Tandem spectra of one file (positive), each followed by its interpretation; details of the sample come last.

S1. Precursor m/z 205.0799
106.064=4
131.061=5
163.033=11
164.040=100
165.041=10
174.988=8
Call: C11H13N2S+; most likely C11H12N2S as [M+H]+. No structure assigned. Confidence 0.93. Eluted at 3.2 min.
Annotated peaks: 164.040 C8H8N2S+•; 163.033 C8H7N2S+ (C3H6 lost); 131.061 C8H7N2+ (C3H6S lost)

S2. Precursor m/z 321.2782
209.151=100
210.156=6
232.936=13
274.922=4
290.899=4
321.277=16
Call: Unknown. Eluted at 5.4 min.

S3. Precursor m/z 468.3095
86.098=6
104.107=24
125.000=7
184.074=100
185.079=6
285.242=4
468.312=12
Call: LPC 14:0, C22H46NO7P, [M+H]+; lysophosphatidylcholine by its class-specific fragments. Eluted at 5.8 min.
Annotated peaks: 468.312 C22H47NO7P+ (precursor); 285.242 C17H33O3+ (C5H14NO4P lost); 184.074 C5H15NO4P+; 125.000 C2H6O4P+; 104.107 C5H14NO+

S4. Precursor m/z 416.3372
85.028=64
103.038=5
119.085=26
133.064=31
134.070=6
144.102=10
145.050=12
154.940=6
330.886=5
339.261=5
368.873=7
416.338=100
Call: CAR 16:0;O, C23H45NO5, [M+H]+; acylcarnitine by its class-specific fragments. Eluted at 6.1 min.
Annotated peaks: 416.338 C23H46NO5+ (precursor); 145.050 C6H9O4+; 144.102 C7H14NO2+; 119.085 C9H11+; 103.038 C4H7O3+; 85.028 C4H5O2+

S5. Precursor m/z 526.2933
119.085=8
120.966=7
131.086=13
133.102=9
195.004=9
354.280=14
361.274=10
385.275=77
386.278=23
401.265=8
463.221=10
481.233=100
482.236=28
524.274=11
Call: Lipid: LPE 22:6 (C27H44NO7P, [M+H]+). Eluted at 6.2 min.
Annotated peaks: 385.275 C25H37O3+ (C2H8NO4P lost); 361.274 C23H37O3+ (C4H8NO4P lost); 354.280 C24H36NO+ (C3H9O6P lost); 133.102 C10H13+; 131.086 C10H11+; 119.085 C9H11+

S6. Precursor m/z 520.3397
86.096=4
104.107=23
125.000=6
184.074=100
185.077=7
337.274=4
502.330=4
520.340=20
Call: Level 3: LPC 18:2 | C26H50NO7P | [M+H]+. The chain is known only by its carbons and double bonds. Eluted at 6.2 min.
Annotated peaks: 520.340 C26H51NO7P+ (precursor); 184.074 C5H15NO4P+; 125.000 C2H6O4P+; 104.107 C5H14NO+; 86.096 C5H12N+

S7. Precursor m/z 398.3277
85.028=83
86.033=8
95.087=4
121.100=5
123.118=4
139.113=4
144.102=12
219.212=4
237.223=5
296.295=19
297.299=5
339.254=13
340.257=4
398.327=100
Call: [M+H]+ of CAR 16:1, C23H43NO4 (rule-based lipid annotation). Eluted at 6.3 min.
Annotated peaks: 398.327 C23H44NO4+ (precursor); 339.254 C20H35O4+ (C3H9N lost); 296.295 C19H38NO+ (C4H6O3 lost); 219.212 C16H27+ (C7H17NO4 lost); 144.102 C7H14NO2+; 139.113 C9H15O+; 123.118 C9H15+; 85.028 C4H5O2+

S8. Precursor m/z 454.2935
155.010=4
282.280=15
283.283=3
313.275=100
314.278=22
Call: [M+H]+ of LPE 16:0, C21H44NO7P (rule-based lipid annotation). The spectrum gives chain length, not branching or attachment site. Eluted at 6.4 min.
Annotated peaks: 313.275 C19H37O3+ (C2H8NO4P lost); 282.280 C18H36NO+ (C3H9O6P lost); 155.010 C3H8O5P+

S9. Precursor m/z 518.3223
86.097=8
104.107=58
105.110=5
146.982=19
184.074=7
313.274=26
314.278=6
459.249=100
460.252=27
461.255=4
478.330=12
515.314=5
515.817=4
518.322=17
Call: C24H50NO7P, [M+Na]+: LPC 16:0 or an isomer (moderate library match). Class: lysophosphatidylcholine. Eluted at 6.4 min.
Annotated peaks: 459.249 C21H41NaO7P+ (C3H9N lost); 313.274 C19H37O3+; 146.982 C2H5NaO4P+; 104.107 C5H14NO+; 86.097 C5H12N+

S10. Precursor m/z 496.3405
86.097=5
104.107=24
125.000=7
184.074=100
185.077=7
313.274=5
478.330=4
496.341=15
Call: lysophosphatidylcholine; LPC 16:0; C24H50NO7P; [M+H]+. Eluted at 6.4 min.
Annotated peaks: 496.341 C24H51NO7P+ (precursor); 313.274 C19H37O3+ (C5H14NO4P lost); 184.074 C5H15NO4P+; 125.000 C2H6O4P+; 104.107 C5H14NO+; 86.097 C5H12N+

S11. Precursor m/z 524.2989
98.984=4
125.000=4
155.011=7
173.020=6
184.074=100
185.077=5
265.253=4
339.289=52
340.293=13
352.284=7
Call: Lipid LPS 18:1 (C24H46NO9P, [M+H]+); chains and positions are not fixed. Confidence 0.99. Eluted at 6.4 min.
Annotated peaks: 352.284 C21H38NO3+ (C3H9O6P lost); 339.289 C21H39O3+ (C3H8NO6P lost); 184.074 C5H15NO4P+; 155.011 C3H8O5P+; 125.000 C2H6O4P+; 98.984 H4O4P+

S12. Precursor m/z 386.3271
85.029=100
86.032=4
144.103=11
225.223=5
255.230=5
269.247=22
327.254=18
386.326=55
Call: CAR 15:0, C22H43NO4, [M+H]+; acylcarnitine by its class-specific fragments. Eluted at 6.5 min.
Annotated peaks: 386.326 C22H44NO4+ (precursor); 327.254 C19H35O4+ (C3H9N lost); 269.247 C17H33O2+ (C5H11NO2 lost); 144.103 C7H14NO2+; 85.029 C4H5O2+

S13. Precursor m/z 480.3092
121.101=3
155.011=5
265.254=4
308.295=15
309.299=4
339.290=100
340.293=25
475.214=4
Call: Fragments are those of a lysophosphatidylethanolamine. Mass fits LPE 18:1, C23H46NO7P, as [M+H]+. Eluted at 6.5 min.
Annotated peaks: 339.290 C21H39O3+ (C2H8NO4P lost); 308.295 C20H38NO+ (C3H9O6P lost); 155.011 C3H8O5P+

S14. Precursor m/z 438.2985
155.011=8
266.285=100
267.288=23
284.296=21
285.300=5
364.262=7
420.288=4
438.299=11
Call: [M+H]+ of LPE O-16:1, C21H44NO6P; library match, given at the level the spectrum supports. Belongs to ether lysophosphatidylethanolamine. Eluted at 6.5 min.
Annotated peaks: 438.299 C21H45NO6P+ (precursor); 420.288 C21H43NO5P+ (H2O lost); 364.262 C18H39NO4P+ (C3H6O2 lost); 284.296 C18H38NO+ (C3H7O5P lost); 266.285 C18H36N+ (C3H9O6P lost); 155.011 C3H8O5P+

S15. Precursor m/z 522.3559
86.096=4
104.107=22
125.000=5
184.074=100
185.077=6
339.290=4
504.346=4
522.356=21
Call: [M+H]+ of LPC 18:1, C26H52NO7P (rule-based lipid annotation). Eluted at 6.6 min.
Annotated peaks: 522.356 C26H53NO7P+ (precursor); 339.290 C21H39O3+ (C5H14NO4P lost); 184.074 C5H15NO4P+; 125.000 C2H6O4P+; 104.107 C5H14NO+

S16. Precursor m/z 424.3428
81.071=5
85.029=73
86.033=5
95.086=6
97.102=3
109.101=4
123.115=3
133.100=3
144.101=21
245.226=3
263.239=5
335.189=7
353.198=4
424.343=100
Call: Fragments are those of a acylcarnitine. Mass fits CAR 18:2, C25H45NO4, as [M+H]+. Eluted at 6.6 min.
Annotated peaks: 424.343 C25H46NO4+ (precursor); 144.101 C7H14NO2+; 109.101 C8H13+; 95.086 C7H11+; 85.029 C4H5O2+

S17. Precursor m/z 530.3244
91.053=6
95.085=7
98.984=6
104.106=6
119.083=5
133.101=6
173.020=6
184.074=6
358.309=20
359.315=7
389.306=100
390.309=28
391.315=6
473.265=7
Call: Composition C27H49NO7P+; not identified further. Class: Glycerophospholipids. Confidence 1.00. Eluted at 6.6 min.
Annotated peaks: 473.265 C24H42O7P+ (C3H7N lost); 389.306 C25H41O3+ (C2H8NO4P lost); 184.074 C5H15NO4P+; 133.101 C10H13+; 98.984 H4O4P+; 95.085 C7H11+

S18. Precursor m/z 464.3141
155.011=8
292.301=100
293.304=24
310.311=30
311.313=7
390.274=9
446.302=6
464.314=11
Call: LPE O-18:2, C23H46NO6P, [M+H]+ (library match). Class: ether lysophosphatidylethanolamine. Eluted at 6.7 min.
Annotated peaks: 464.314 C23H47NO6P+ (precursor); 446.302 C23H45NO5P+ (H2O lost); 310.311 C20H40NO+ (C3H7O5P lost); 292.301 C20H38N+ (C3H9O6P lost); 155.011 C3H8O5P+

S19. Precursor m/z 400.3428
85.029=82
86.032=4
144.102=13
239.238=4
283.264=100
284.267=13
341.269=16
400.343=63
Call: Level 3: CAR 16:0 | C23H45NO4 | [M+H]+. Eluted at 6.8 min.
Annotated peaks: 400.343 C23H46NO4+ (precursor); 341.269 C20H37O4+ (C3H9N lost); 283.264 C18H35O2+ (C5H11NO2 lost); 239.238 C16H31O+ (C7H15NO3 lost); 144.102 C7H14NO2+; 85.029 C4H5O2+

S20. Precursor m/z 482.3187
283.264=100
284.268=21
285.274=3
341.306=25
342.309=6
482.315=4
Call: No annotation. Eluted at 6.9 min.

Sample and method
Organism: Mus musculus
Instrument: impact
Preparation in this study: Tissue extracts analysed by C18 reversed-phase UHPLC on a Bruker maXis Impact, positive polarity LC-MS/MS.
Method: C18 RP-UHPLC positive maXis Impact
Material: cervix
